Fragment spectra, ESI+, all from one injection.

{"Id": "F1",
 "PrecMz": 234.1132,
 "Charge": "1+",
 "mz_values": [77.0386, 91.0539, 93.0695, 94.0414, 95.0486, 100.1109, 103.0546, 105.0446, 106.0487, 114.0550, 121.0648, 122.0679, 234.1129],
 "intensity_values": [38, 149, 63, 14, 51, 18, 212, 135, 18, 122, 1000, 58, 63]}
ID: Likely formula C13H15NO3 ([M+H]+, ion C13H16NO3+). Eluted at 5.2 min.
Candidates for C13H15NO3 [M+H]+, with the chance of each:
1-[2-(4-hydroxyphenyl)ethyl]piperidine-2,6-dione, O=C1CCCC(=O)N1CCc1ccc(O)cc1 (23%)
other (77%)
Peak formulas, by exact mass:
234.1129 C13H16NO3+ (precursor)
121.0648 C8H9O+ (loss of C5H7NO2)
114.0550 C5H8NO2+ (loss of C8H8O)
103.0546 C8H7+ (loss of C5H9NO3)
95.0486 C6H7O+ (loss of C7H9NO2)
93.0695 C7H9+ (loss of C6H7NO3)
91.0539 C7H7+ (loss of C6H9NO3)

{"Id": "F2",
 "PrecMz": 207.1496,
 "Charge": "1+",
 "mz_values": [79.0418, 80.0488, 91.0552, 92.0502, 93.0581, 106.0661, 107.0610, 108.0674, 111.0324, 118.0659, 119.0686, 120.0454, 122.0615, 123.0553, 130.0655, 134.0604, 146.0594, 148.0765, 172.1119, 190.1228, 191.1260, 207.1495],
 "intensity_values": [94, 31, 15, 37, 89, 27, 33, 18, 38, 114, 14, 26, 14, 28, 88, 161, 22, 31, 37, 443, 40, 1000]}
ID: Likely formula C12H18N2O ([M+H]+, ion C12H19N2O+). Eluted at 5.2 min.
Candidates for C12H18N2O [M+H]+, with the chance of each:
2-hexylpyridine-3-carboxamide, CCCCCCc1ncccc1C(N)=O (32%)
4-hexylpyridine-3-carboxamide, CCCCCCc1ccncc1C(N)=O (27%)
other (41%)
Peak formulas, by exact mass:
207.1495 C12H19N2O+ (precursor)
190.1228 C12H16NO+ (loss of NH3)
172.1119 C12H14N+ (loss of H2O + NH3)
148.0765 C9H10NO+ (loss of C3H9N)
134.0604 C8H8NO+ (loss of C4H11N)
130.0655 C9H8N+ (loss of C3H11NO)
123.0553 C6H7N2O+ (loss of C6H12)
120.0454 C7H6NO+ (loss of C5H13N)
118.0659 C8H8N+ (loss of C4H11NO)
107.0610 C6H7N2+ (loss of C6H12O)
106.0661 C7H8N+ (loss of C5H11NO)
93.0581 C6H7N+•
92.0502 C6H6N+ (loss of C6H13NO)
80.0488 C5H6N+ (loss of C7H13NO)
79.0418 C5H5N+•

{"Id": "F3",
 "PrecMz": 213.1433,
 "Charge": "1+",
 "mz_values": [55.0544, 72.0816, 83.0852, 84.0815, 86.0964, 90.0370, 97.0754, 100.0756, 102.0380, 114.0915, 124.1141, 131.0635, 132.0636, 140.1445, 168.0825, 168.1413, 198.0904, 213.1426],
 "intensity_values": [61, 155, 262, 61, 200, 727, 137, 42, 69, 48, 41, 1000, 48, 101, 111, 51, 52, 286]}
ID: Likely formula C11H20N2S ([M+H]+, ion C11H21N2S+). Eluted at 5.2 min.
Peak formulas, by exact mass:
213.1426 C11H21N2S+ (precursor)
140.1445 C9H18N+ (loss of C2H3NS)
131.0635 C5H11N2S+ (loss of C6H10)
102.0380 C4H8NS+ (loss of C7H13N)
90.0370 C3H8NS+ (loss of C8H13N)
86.0964 C5H12N+ (loss of C6H9NS)
84.0815 C5H10N+ (loss of C6H11NS)
83.0852 C6H11+ (loss of C5H10N2S)
72.0816 C4H10N+ (loss of C7H11NS)
55.0544 C4H7+ (loss of C7H14N2S)

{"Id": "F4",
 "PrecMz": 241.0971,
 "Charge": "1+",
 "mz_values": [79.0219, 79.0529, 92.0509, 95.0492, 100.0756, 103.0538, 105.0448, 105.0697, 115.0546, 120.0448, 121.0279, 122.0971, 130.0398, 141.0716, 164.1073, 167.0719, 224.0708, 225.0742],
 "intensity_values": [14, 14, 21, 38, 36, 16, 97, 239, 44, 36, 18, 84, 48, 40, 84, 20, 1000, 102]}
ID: Likely formula C14H12N2O2 ([M+H]+, ion C14H13N2O2+). Eluted at 5.3 min.
Candidates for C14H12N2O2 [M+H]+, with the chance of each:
OC1=NC(c2ccc(O)cc2)Nc2ccccc21 (10%)
other (90%)
Peak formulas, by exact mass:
224.0708 C14H10NO2+ (loss of NH3)
115.0546 C9H7+ (loss of C5H6N2O2)
105.0697 C8H9+ (loss of C6H4N2O2)
105.0448 C6H5N2+ (loss of C8H8O2)

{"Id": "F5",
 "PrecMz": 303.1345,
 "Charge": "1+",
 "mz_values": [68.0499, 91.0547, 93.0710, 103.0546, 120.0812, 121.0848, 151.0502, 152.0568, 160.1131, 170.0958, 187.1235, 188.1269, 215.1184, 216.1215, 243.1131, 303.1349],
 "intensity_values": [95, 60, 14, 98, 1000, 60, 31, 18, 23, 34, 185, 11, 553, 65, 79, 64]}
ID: Likely formula C16H18N2O4 ([M+H]+, ion C16H19N2O4+). Class: Carboxylic acids and derivatives. Eluted at 5.3 min.
Peak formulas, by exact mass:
303.1349 C16H19N2O4+ (precursor)
243.1131 C14H15N2O2+ (loss of C2H4O2)
215.1184 C13H15N2O+ (loss of C3H4O3)
187.1235 C12H15N2+ (loss of C4H4O4)
120.0812 C8H10N+ (loss of C8H9NO4)
103.0546 C8H7+
91.0547 C7H7+
68.0499 C4H6N+

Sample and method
Sample origin: Streptomyces sp. BRA-346
Instrument: ESI-qQTOF Impact II
Treatment: ampicillin
Dose: 100 ug/ml
Medium: A1 medium
Dataset: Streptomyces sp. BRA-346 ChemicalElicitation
